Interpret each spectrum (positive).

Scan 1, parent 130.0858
strong (>30%): 88.1116 84.0803 [C5H10N+ loss of CH2O2] 57.0695 [C4H9+ loss of C2H3NO2]
medium (5-30%): 130.0855 [C6H12NO2+ (precursor)] 118.8408 115.8447 98.0618 74.0960 [C4H12N+ loss of C2O2] 70.0648 [C4H8N+ loss of C2H4O2] 56.0492 [C3H6N+ loss of C3H6O2]
weak (<5%): 127.0062
Which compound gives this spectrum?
C6H12NO2+; most likely C6H11NO2 as [M+H]+. No structure assigned. It comes off at 9.2 min. Energy setting: 35.
Structure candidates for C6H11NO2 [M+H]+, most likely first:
  2-iminohexanoic acid, CCCCC(=N)C(=O)O 0.04
  2-imino-3-methylpentanoic acid, CCC(C)C(=N)C(=O)O 0.04
  Pipecolic acid, O=C(O)C1CCCCN1 0.03
  none of these 0.89

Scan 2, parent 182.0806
strong (>30%): 136.0751 [C8H10NO+ loss of CH2O2] 123.0434 [C7H7O2+ loss of C2H5NO] 119.0485 [C8H7O+ loss of CH5NO2] 95.0485 [C6H7O+ loss of C3H5NO2] 91.0537 [C7H7+ loss of C2H5NO3]
medium (5-30%): 177.1559 165.0539 [C9H9O3+ loss of NH3] 147.0435 [C9H7O2+ loss of H2O + NH3] 139.1228 136.8227 124.8321 122.9469 55.9450 55.0539
Which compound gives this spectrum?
Neutral formula C9H11NO3 ([M+H]+); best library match Tyrosine, SMILES NC(Cc1ccc(O)cc1)C(=O)O. No standard was run, so an isomer is possible. It comes off at 9.3 min. Energy setting: 35.

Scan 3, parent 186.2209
strong (>30%): 186.2207 [C12H28N+ (precursor)] 63.0873 57.0695 [C4H9+ loss of C8H19N] 52.9112
What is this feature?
The ion is C12H28N+. Class: Organonitrogen compounds. It comes off at 9.3 min. Energy setting: 35.

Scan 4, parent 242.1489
strong (>30%): 155.0807 [C7H11N2O2+ loss of C4H9NO] 127.0860 [C6H11N2O+ loss of C5H9NO2] 70.0647 [C4H8N+ loss of C7H12N2O3]
medium (5-30%): 141.1011 [C7H13N2O+ loss of C4H7NO2] 71.0682
What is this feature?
C11H20N3O3+; most likely C11H19N3O3 as [M+H]+. No structure assigned. It comes off at 9.3 min. Energy setting: 35.

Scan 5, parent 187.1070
strong (>30%): 70.0647 [C4H8N+ loss of C4H7NO3]
medium (5-30%): 187.1069 [C8H15N2O3+ (precursor)] 128.0699 [C6H10NO2+ loss of C2H5NO] 119.9745 118.9668 100.0751 [C5H10NO+ loss of C3H5NO2]
Identity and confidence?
C8H15N2O3+; most likely C8H14N2O3 as [M+H]+. No structure assigned. It comes off at 9.3 min. Energy setting: 35.
Structure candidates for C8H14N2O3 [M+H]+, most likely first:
  H-pro-ala-oh, CC(NC(=O)C1CCCN1)C(=O)O 0.38
  Alanyl-proline, CC(N)C(=O)N1CCCC1C(=O)O 0.04
  none of these 0.58

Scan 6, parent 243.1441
strong (>30%): 155.0807 [C7H11N2O2+ loss of C3H8N2O] 127.0859 [C6H11N2O+ loss of C4H8N2O2] 70.0647 [C4H8N+ loss of C6H11N3O3]
medium (5-30%): 226.1180 [C10H16N3O3+ loss of NH3] 155.0745 115.0493 [C4H7N2O2+ loss of C6H12N2O] 114.8825 86.0292 68.8989 64.0864
What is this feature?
C10H19N4O3+; most likely C10H18N4O3 as [M+H]+. No structure assigned. It comes off at 9.4 min. Energy setting: 35.
Structure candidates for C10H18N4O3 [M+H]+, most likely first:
  CC(NC(=O)C1CCCN1C(=O)CN)C(N)=O (in silico) 0.23
  none of these 0.77

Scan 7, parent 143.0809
strong (>30%): 143.0808 [C6H11N2O2+ (precursor)] 97.0755 [C5H9N2+ loss of CH2O2] 70.0647 [C4H8N+ loss of C2H3NO2]
medium (5-30%): 100.1116 72.0803 [C4H10N+ loss of C2HNO2]
weak (<5%): 88.8843 55.0539 [C4H7+ loss of C2H4N2O2]
Annotation?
The ion is C6H11N2O2+. Class: Carboxylic acids and derivatives. It comes off at 9.4 min. Energy setting: 35.

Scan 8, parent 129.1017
strong (>30%): 129.1016 [C6H13N2O+ (precursor)] 112.0989
medium (5-30%): 80.0327 58.0648 [C3H8N+ loss of C3H5NO] 55.0413
weak (<5%): 82.0649 [C5H8N+ loss of CH5NO] 65.9168
Annotation?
The ion is C6H13N2O+. May be an in-source fragment. It comes off at 9.4 min. Energy setting: 35.

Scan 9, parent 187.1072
strong (>30%): 70.0647 [C4H8N+ loss of C4H7NO3]
medium (5-30%): 187.1068 [C8H15N2O3+ (precursor)] 142.9907 128.0700 [C6H10NO2+ loss of C2H5NO] 119.9745 118.9668 88.0209
weak (<5%): 171.1741 144.0373
What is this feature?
C8H15N2O3+; most likely C8H14N2O3 as [M+H]+. No structure assigned. It comes off at 9.4 min. Energy setting: 35.
Structure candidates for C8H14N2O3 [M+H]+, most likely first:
  H-pro-ala-oh, CC(NC(=O)C1CCCN1)C(=O)O 0.38
  Alanyl-proline, CC(N)C(=O)N1CCCC1C(=O)O 0.04
  none of these 0.58

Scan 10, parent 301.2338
strong (>30%): 301.2335 [C13H29N6O2+ (precursor)] 70.0647 [C4H8N+]
medium (5-30%): 284.2062 [C13H26N5O2+ loss of NH3] 197.1023 171.0246 169.1077 [C7H13N4O+ loss of C6H16N2O] 164.9196 154.0968 [C7H12N3O+ loss of C6H17N3O] 151.9430 145.1329 [C7H17N2O+ loss of C6H12N4O] 127.0858 [C6H11N2O+ loss of C7H18N4O] 112.0863 [C5H10N3+ loss of C8H19N3O2] 60.0552 59.0600 [C2H7N2+]
What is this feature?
C13H29N6O2+; most likely C13H28N6O2 as [M+H]+. No structure assigned. Class: Carboxylic acids and derivatives. It comes off at 9.4 min. Energy setting: 35.
Structure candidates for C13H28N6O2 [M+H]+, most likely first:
  CC(C)CCNC(=O)CNC(=O)C(N)CCCN=C(N)N (in silico) 0.09
  CCC(C)CNC(=O)CNC(=O)C(N)CCCN=C(N)N (in silico) 0.08
  none of these 0.83

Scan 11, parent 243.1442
strong (>30%): 155.0808 [C7H11N2O2+ loss of C3H8N2O] 127.0860 [C6H11N2O+ loss of C4H8N2O2] 70.0647 [C4H8N+ loss of C6H11N3O3]
medium (5-30%): 226.1178 [C10H16N3O3+ loss of NH3] 186.1229 [C8H16N3O2+ loss of C2H3NO] 141.1015 [C7H13N2O+ loss of C3H6N2O2]
What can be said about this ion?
C10H19N4O3+; most likely C10H18N4O3 as [M+H]+. No structure assigned. It comes off at 9.4 min. Energy setting: 35.
Structure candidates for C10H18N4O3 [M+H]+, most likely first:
  CC(NC(=O)C1CCCN1C(=O)CN)C(N)=O (in silico) 0.23
  none of these 0.77

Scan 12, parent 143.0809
strong (>30%): 143.0808 [C6H11N2O2+ (precursor)] 97.0755 [C5H9N2+ loss of CH2O2] 70.0647 [C4H8N+ loss of C2H3NO2]
weak (<5%): 100.1115
Which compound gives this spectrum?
The ion is C6H11N2O2+. Class: Carboxylic acids and derivatives. It comes off at 9.4 min. Energy setting: 35.

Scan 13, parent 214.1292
strong (>30%): 214.1290 [C8H16N5O2+ (precursor)] 155.0808 [C7H11N2O2+ loss of CH5N3] 127.0860 [C6H11N2O+ loss of C2H5N3O]
medium (5-30%): 197.1027 [C8H13N4O2+ loss of NH3] 154.0968 [C7H12N3O+ loss of CH4N2O] 98.0595 [C5H8NO+ loss of C3H8N4O] 85.0392 [C3H5N2O+ loss of C5H11N3O] 70.0648 [C4H8N+ loss of C4H8N4O2]
weak (<5%): 113.0339 [C4H5N2O2+ loss of C4H11N3] 60.0553
Identity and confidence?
C8H16N5O2+; most likely C8H15N5O2 as [M+H]+. No structure assigned. Class: Carboxylic acids and derivatives. It comes off at 9.4 min. Energy setting: 35.
Structure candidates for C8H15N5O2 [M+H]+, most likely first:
  2-[3-[(2S)-3,6-dioxopiperazin-2-yl]propyl]guanidine, NC(N)=NCCCC1NC(=O)CNC1=O 0.46
  none of these 0.54

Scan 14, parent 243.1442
strong (>30%): 210.1229 129.1015 [C6H13N2O+ loss of C4H6N2O2] 84.0802 [C5H10N+ loss of C5H9N3O3]
medium (5-30%): 132.0649 [C5H10NO3+ loss of C5H9N3] 86.0959 [C5H12N+ loss of C5H7N3O3] 72.0805 [C4H10N+ loss of C6H9N3O3]
Identity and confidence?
Ion formula probably C10H19N4O3+. It comes off at 9.4 min. Energy setting: 35.

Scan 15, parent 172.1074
strong (>30%): 115.0859 [C5H11N2O+ loss of C2H3NO] 70.0647 [C4H8N+ loss of C3H6N2O2]
medium (5-30%): 155.0807 [C7H11N2O2+ loss of NH3] 127.0860 [C6H11N2O+ loss of CH3NO]
weak (<5%): 84.0803 [C5H10N+ loss of C2H4N2O2]
What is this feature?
The ion is C7H14N3O2+. Class: Carboxylic acids and derivatives. It comes off at 9.5 min. Energy setting: 35.

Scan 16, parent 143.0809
strong (>30%): 143.0809 [C6H11N2O2+ (precursor)] 97.0754 [C5H9N2+ loss of CH2O2] 70.0647 [C4H8N+ loss of C2H3NO2]
medium (5-30%): 139.0825 100.1116 72.0803 [C4H10N+ loss of C2HNO2]
Best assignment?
The ion is C6H11N2O2+. Class: Carboxylic acids and derivatives. It comes off at 9.5 min. Energy setting: 35.

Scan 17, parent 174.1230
strong (>30%): 129.1015 [C6H13N2O+ loss of CH3NO] 84.0803 [C5H10N+ loss of C2H6N2O2]
medium (5-30%): 142.1745 98.0765 86.0596 [C4H8NO+ loss of C3H8N2O]
Annotation?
C7H16N3O2+; most likely C7H15N3O2 as [M+H]+. No structure assigned. Class: Carboxylic acids and derivatives. It comes off at 9.5 min. Energy setting: 35.

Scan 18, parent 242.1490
strong (>30%): 242.1493 [C11H20N3O3+ (precursor)] 225.1224 [C11H17N2O3+ loss of NH3] 141.0651 [C6H9N2O2+ loss of C5H11NO] 86.0595 [C4H8NO+ loss of C7H12N2O2]
medium (5-30%): 170.0680 [C7H10N2O3+•] 141.0705 101.9242 84.0803 [C5H10N+ loss of C6H10N2O3] 82.9878 76.1029 66.9783 57.0695 [C4H9+ loss of C7H11N3O3]
Annotation?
C11H20N3O3+; most likely C11H19N3O3 as [M+H]+. No structure assigned. Class: Carboxylic acids and derivatives. It comes off at 9.5 min. Energy setting: 35.
Structure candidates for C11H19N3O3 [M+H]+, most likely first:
  NCCCCC1NC(=O)C2CC(O)CN2C1=O (in silico) 0.12
  none of these 0.88

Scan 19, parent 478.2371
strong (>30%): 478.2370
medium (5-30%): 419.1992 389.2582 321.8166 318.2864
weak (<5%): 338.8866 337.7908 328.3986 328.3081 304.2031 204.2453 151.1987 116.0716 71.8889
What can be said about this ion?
Unassigned. It comes off at 9.5 min. Energy setting: 35.

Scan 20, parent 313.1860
strong (>30%): 185.1275 [C9H17N2O2+ loss of C5H8N2O2] 70.0647 [C4H8N+]
medium (5-30%): 200.9707 194.1422 169.1996 127.0859 [C6H11N2O+ loss of C8H14N2O3] 88.0750 [C4H10NO+]
What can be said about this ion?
C14H25N4O4+; most likely C14H24N4O4 as [M+H]+. No structure assigned. It comes off at 9.5 min. Energy setting: 35.
Structure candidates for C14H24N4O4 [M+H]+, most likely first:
  CC(N)C(=O)NCC(=O)N1CCCC1C(=O)N1CCOCC1 (in silico) 0.14
  none of these 0.86

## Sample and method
Sample origin: Homo sapiens
MS platform: Obitrap ID-X Tribrid
Run details: clinical group: deceased body donor; material: tibial bone; time: 2-10 days (fresh, pre-placement); decomposition stage: Fresh; method: HILIC, positive ESI, metabolomics
Study: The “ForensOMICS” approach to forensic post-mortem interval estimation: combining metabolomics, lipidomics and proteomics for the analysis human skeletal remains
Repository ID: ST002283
